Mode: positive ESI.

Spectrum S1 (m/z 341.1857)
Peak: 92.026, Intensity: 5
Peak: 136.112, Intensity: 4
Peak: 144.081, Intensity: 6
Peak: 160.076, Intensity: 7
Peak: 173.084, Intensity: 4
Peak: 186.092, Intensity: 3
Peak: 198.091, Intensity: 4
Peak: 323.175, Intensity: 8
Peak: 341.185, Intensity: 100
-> The ion is C20H25N2O3+.
Annotated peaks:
92.026 C6H4O+•
136.112 C9H14N+
144.081 C10H10N+
160.076 C10H10NO+
173.084 C11H11NO+•
186.092 C12H12NO+
198.091 C13H12NO+
323.175 C20H23N2O2+ loss of H2O
341.185 precursor

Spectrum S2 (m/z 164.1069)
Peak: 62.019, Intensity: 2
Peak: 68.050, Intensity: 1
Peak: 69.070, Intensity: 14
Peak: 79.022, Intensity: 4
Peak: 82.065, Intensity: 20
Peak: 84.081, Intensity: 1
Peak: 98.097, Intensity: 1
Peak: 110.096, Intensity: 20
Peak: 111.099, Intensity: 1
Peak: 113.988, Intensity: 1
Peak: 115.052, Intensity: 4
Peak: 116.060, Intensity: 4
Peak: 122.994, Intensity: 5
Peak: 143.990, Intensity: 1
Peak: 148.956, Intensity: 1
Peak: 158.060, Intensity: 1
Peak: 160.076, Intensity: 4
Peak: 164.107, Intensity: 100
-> The ion is C10H14NO+.
Annotated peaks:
68.050 C4H6N+ loss of C6H8O
69.070 C5H9+ loss of C5H5NO
82.065 C5H8N+ loss of C5H6O
84.081 C5H10N+ loss of C5H4O
98.097 C6H12N+ loss of C4H2O
110.096 C7H12N+ loss of C3H2O
164.107 precursor

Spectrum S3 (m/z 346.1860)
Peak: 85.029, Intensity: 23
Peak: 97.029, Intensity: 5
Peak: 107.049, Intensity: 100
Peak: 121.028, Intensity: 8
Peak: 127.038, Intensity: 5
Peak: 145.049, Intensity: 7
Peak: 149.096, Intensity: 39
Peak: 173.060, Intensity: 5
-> The ion is C16H28NO7+. Class: Fatty Acyls.
Annotated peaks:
85.029 C4H5O2+
97.029 C5H5O2+
107.049 C7H7O+
121.028 C7H5O2+
127.038 C6H7O3+
145.049 C6H9O4+
149.096 C10H13O+
173.060 C11H9O2+

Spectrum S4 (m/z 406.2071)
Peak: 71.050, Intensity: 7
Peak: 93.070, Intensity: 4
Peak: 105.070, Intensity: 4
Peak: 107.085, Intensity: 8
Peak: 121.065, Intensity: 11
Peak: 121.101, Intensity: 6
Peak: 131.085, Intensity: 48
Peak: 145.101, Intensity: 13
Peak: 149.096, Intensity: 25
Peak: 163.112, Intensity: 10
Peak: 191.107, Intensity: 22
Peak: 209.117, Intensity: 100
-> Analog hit: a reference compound | CC1=C(COC2OC(CO)C(O)C(O)C2O)C(C(CO)C(=O)O)CC1 | [M+NH4]+ | delta +26.0157 | +C2H2. Likely C18H28O9, observed as [M+NH4]+. Treat the relationship as a lead only. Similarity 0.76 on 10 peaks.
Annotated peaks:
93.070 C7H9+
105.070 C8H9+
107.085 C8H11+
121.065 C8H9O+
121.101 C9H13+
131.085 C10H11+
145.101 C11H13+
149.096 C10H13O+
163.112 C11H15O+
191.107 C12H15O2+
209.117 C12H17O3+

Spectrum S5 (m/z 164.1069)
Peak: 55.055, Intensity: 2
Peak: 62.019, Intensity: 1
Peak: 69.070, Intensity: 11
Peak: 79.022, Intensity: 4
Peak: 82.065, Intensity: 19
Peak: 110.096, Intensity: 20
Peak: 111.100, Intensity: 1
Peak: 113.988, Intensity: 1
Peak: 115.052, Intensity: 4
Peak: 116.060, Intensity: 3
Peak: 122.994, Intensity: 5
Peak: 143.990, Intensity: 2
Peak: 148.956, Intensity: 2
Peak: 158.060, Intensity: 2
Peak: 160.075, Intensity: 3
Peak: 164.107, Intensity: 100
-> The ion is C10H14NO+.
Annotated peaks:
55.055 C4H7+
69.070 C5H9+ loss of C5H5NO
82.065 C5H8N+ loss of C5H6O
110.096 C7H12N+ loss of C3H2O
164.107 precursor

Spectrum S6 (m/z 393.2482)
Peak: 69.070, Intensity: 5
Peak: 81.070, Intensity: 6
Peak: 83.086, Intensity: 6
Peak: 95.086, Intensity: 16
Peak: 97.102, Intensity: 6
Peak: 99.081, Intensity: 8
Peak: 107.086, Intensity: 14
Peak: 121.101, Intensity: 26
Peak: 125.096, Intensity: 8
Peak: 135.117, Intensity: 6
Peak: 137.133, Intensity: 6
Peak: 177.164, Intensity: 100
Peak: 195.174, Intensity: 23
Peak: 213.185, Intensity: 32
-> The ion is C19H37O8+. Class: Prenol lipids.
Annotated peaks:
69.070 C5H9+
81.070 C6H9+
83.086 C6H11+
95.086 C7H11+
97.102 C7H13+
99.081 C6H11O+
107.086 C8H11+
121.101 C9H13+
125.096 C8H13O+
135.117 C10H15+
137.133 C10H17+
177.164 C13H21+
195.174 C13H23O+
213.185 C13H25O2+

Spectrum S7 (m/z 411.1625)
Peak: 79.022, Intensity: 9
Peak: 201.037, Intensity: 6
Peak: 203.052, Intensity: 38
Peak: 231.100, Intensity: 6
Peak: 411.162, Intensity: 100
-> Likely formula C18H28O9 ([M+Na]+, ion C18H28NaO9+).
Annotated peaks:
201.037 C6H10NaO6+
203.052 C6H12NaO6+
231.100 C12H16NaO3+
411.162 precursor

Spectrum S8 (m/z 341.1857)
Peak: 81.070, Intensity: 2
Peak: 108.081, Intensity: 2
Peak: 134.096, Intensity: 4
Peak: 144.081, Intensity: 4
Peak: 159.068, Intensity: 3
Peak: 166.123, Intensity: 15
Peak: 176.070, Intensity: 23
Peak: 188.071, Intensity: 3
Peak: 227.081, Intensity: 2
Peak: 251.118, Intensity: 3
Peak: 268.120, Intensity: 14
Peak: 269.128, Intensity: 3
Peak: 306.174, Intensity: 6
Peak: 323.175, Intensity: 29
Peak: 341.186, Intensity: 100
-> The ion is C20H25N2O3+.
Annotated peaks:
81.070 C6H9+
108.081 C7H10N+
134.096 C9H12N+
144.081 C10H10N+
166.123 C10H16NO+
176.070 C10H10NO2+
188.071 C11H10NO2+
227.081 C13H11N2O2+
251.118 C16H15N2O+ loss of C4H10O2
268.120 C16H16N2O2+•
269.128 C16H17N2O2+ loss of C4H8O
323.175 C20H23N2O2+ loss of H2O
341.186 precursor

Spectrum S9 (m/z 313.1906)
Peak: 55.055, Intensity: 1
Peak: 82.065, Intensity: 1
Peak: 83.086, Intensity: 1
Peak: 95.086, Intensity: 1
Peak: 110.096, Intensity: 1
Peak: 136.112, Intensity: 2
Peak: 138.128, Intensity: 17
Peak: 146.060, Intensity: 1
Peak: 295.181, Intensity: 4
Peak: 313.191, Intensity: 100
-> The ion is C19H25N2O2+. May be an in-source fragment.
Annotated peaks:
55.055 C4H7+
82.065 C5H8N+
83.086 C6H11+
95.086 C7H11+
110.096 C7H12N+
136.112 C9H14N+
138.128 C9H16N+
146.060 C9H8NO+
295.181 C19H23N2O+ loss of H2O
313.191 precursor

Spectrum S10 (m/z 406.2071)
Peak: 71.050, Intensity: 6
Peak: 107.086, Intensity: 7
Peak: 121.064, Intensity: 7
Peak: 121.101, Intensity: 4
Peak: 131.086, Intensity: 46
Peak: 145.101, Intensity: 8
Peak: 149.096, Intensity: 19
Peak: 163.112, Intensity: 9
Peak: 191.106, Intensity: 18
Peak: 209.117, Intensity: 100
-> The ion is C18H32NO9+. Class: Fatty Acyls.
Annotated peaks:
71.050 C4H7O+
107.086 C8H11+
121.064 C8H9O+
121.101 C9H13+
131.086 C10H11+
145.101 C11H13+
149.096 C10H13O+
163.112 C11H15O+
191.106 C12H15O2+
209.117 C12H17O3+

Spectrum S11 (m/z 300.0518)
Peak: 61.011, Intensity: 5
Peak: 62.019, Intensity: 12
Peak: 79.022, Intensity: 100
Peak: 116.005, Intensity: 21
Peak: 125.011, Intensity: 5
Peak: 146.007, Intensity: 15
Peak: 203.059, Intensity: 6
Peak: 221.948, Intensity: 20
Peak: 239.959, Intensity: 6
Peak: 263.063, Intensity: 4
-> Not annotated.

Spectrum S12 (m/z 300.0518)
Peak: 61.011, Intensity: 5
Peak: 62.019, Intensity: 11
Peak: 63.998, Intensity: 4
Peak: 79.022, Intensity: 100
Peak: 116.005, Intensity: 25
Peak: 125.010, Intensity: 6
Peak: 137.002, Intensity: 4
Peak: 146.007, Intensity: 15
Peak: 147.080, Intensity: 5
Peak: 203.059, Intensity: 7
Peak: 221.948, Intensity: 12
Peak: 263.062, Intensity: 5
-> Unknown.

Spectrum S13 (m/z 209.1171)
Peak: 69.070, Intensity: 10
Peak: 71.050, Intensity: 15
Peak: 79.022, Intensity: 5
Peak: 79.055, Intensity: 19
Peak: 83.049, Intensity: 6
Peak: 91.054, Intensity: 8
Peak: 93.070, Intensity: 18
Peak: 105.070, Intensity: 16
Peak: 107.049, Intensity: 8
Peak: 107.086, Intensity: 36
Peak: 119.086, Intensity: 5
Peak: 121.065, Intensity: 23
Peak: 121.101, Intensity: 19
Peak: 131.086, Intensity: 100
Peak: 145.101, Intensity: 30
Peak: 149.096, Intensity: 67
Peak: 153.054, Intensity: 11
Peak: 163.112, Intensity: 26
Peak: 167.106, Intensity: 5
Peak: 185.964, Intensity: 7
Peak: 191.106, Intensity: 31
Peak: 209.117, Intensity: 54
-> The ion is C12H17O3+.
Annotated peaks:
69.070 C5H9+
71.050 C4H7O+
79.055 C6H7+
83.049 C5H7O+
91.054 C7H7+
93.070 C7H9+
105.070 C8H9+
107.049 C7H7O+
107.086 C8H11+
119.086 C9H11+ loss of C3H6O3
121.065 C8H9O+ loss of C4H8O2
121.101 C9H13+ loss of C3H4O3
131.086 C10H11+ loss of C2H6O3
145.101 C11H13+ loss of CH2O2 + H2O
149.096 C10H13O+ loss of C2H4O2
153.054 C8H9O3+ loss of C4H8
163.112 C11H15O+ loss of CH2O2
167.106 C10H15O2+ loss of C2H2O
191.106 C12H15O2+ loss of H2O
209.117 precursor

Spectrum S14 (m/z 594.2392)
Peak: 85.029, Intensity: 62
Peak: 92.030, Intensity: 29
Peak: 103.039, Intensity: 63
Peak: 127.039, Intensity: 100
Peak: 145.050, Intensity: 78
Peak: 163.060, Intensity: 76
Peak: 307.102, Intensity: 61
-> Likely formula C25H36O15 ([M+NH4]+, ion C25H40NO15+). Class: Saccharolipids.
Annotated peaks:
85.029 C4H5O2+
103.039 C4H7O3+
127.039 C6H7O3+
145.050 C6H9O4+
163.060 C6H11O5+
307.102 C12H19O9+

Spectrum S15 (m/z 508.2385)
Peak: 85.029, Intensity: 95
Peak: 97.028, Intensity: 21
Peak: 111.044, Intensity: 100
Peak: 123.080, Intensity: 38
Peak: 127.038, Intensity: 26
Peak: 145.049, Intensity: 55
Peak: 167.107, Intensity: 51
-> Likely formula C22H34O12 ([M+NH4]+, ion C22H38NO12+).
Annotated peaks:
85.029 C4H5O2+
97.028 C5H5O2+
111.044 C6H7O2+
123.080 C8H11O+
127.038 C6H7O3+
145.049 C6H9O4+
167.107 C10H15O2+

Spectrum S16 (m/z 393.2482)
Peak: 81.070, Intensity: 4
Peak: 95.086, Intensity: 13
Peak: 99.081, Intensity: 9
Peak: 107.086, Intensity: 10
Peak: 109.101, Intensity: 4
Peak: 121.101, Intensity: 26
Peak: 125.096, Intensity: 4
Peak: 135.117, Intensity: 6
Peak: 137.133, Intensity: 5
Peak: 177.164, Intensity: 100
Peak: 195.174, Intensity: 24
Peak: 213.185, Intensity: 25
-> The ion is C19H37O8+. Class: Prenol lipids.
Annotated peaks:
81.070 C6H9+
95.086 C7H11+
99.081 C6H11O+
107.086 C8H11+
109.101 C8H13+
121.101 C9H13+
125.096 C8H13O+
135.117 C10H15+
137.133 C10H17+
177.164 C13H21+
195.174 C13H23O+
213.185 C13H25O2+

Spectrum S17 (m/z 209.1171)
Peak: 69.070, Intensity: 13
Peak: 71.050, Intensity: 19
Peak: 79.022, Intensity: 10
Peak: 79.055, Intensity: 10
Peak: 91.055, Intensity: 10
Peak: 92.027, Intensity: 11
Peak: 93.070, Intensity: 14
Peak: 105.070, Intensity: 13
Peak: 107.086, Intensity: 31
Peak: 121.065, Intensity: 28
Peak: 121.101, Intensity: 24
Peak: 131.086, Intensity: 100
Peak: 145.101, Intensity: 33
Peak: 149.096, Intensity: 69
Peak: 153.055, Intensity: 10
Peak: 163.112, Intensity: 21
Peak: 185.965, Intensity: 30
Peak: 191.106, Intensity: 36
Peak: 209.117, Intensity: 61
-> The ion is C12H17O3+.
Annotated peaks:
69.070 C5H9+
71.050 C4H7O+
79.055 C6H7+
91.055 C7H7+
93.070 C7H9+
105.070 C8H9+
107.086 C8H11+
121.065 C8H9O+ loss of C4H8O2
121.101 C9H13+ loss of C3H4O3
131.086 C10H11+ loss of C2H6O3
145.101 C11H13+ loss of CH2O2 + H2O
149.096 C10H13O+ loss of C2H4O2
153.055 C8H9O3+ loss of C4H8
163.112 C11H15O+ loss of CH2O2
191.106 C12H15O2+ loss of H2O
209.117 precursor

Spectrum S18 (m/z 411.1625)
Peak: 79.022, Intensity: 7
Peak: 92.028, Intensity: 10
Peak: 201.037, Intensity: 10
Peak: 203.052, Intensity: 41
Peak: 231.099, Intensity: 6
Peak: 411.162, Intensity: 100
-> Likely formula C18H28O9 ([M+Na]+, ion C18H28NaO9+).
Annotated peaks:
201.037 C6H10NaO6+
203.052 C6H12NaO6+
231.099 C12H16NaO3+
411.162 precursor

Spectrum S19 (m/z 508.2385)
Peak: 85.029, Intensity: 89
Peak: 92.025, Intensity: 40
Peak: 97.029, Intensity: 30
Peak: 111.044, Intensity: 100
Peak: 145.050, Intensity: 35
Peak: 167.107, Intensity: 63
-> Likely formula C22H34O12 ([M+NH4]+, ion C22H38NO12+).
Annotated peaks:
85.029 C4H5O2+
92.025 C6H4O+•
97.029 C5H5O2+
111.044 C6H7O2+
145.050 C6H9O4+
167.107 C10H15O2+

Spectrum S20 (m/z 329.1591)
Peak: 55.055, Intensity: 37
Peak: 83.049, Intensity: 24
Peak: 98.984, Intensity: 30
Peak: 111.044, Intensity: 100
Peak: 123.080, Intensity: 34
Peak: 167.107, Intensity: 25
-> The ion is C16H25O7+. This ion alone may not settle the call.
Annotated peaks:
55.055 C4H7+
83.049 C5H7O+
111.044 C6H7O2+
123.080 C8H11O+
167.107 C10H15O2+

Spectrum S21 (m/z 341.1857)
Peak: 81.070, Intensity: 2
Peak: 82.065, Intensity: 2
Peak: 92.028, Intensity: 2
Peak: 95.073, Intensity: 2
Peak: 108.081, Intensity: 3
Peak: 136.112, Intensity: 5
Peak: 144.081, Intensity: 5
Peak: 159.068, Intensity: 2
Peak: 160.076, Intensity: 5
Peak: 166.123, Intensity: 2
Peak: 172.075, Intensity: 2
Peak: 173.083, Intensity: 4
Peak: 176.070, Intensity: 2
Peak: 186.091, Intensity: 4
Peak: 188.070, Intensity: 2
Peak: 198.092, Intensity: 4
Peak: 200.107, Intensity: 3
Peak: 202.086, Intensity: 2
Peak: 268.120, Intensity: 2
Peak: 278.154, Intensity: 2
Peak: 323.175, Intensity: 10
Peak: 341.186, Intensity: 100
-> The ion is C20H25N2O3+.
Annotated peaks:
81.070 C6H9+
82.065 C5H8N+
108.081 C7H10N+
136.112 C9H14N+
144.081 C10H10N+
159.068 C10H9NO+•
160.076 C10H10NO+
166.123 C10H16NO+
172.075 C11H10NO+
173.083 C11H11NO+•
176.070 C10H10NO2+
186.091 C12H12NO+
188.070 C11H10NO2+
198.092 C13H12NO+
200.107 C13H14NO+
202.086 C12H12NO2+
268.120 C16H16N2O2+•
278.154 C19H20NO+ loss of CH5NO2
323.175 C20H23N2O2+ loss of H2O
341.186 precursor

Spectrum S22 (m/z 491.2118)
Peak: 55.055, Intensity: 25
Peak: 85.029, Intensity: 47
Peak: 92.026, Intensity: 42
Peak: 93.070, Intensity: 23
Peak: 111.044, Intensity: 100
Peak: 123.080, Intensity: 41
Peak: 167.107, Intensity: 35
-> Tentative composition C22H35O12+.
Annotated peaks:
55.055 C4H7+
85.029 C4H5O2+
92.026 C6H4O+•
93.070 C7H9+
111.044 C6H7O2+
123.080 C8H11O+
167.107 C10H15O2+

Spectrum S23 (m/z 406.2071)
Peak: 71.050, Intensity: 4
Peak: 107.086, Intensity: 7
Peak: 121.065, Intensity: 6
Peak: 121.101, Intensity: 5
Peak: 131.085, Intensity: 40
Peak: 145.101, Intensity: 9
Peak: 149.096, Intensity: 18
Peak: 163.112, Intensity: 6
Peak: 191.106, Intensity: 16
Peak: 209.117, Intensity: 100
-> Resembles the [M+NH4]+ spectrum of a known compound (CC1=C(COC2OC(CO)C(O)C(O)C2O)C(C(CO)C(=O)O)CC1, m/z 380.1915); the precursor differs by +C2H2. Likely C18H28O9, observed as [M+NH4]+. The link is tentative.
Annotated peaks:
107.086 C8H11+
121.065 C8H9O+
121.101 C9H13+
131.085 C10H11+
145.101 C11H13+
149.096 C10H13O+
163.112 C11H15O+
191.106 C12H15O2+
209.117 C12H17O3+

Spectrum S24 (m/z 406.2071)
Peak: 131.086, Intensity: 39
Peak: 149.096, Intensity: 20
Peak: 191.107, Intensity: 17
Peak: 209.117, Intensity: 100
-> Likely formula C18H28O9 ([M+NH4]+, ion C18H32NO9+).
Annotated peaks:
131.086 C10H11+
149.096 C10H13O+
191.107 C12H15O2+
209.117 C12H17O3+

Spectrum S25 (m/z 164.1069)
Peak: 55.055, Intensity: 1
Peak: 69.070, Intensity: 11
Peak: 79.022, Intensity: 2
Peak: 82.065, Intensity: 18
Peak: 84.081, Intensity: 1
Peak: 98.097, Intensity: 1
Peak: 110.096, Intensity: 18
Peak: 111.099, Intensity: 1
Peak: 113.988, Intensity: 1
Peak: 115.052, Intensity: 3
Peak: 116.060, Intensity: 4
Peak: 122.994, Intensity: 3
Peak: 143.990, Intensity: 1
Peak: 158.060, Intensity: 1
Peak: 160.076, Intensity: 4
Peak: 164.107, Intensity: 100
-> The ion is C10H14NO+.
Annotated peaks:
55.055 C4H7+
69.070 C5H9+ loss of C5H5NO
82.065 C5H8N+ loss of C5H6O
84.081 C5H10N+ loss of C5H4O
98.097 C6H12N+ loss of C4H2O
110.096 C7H12N+ loss of C3H2O
164.107 precursor
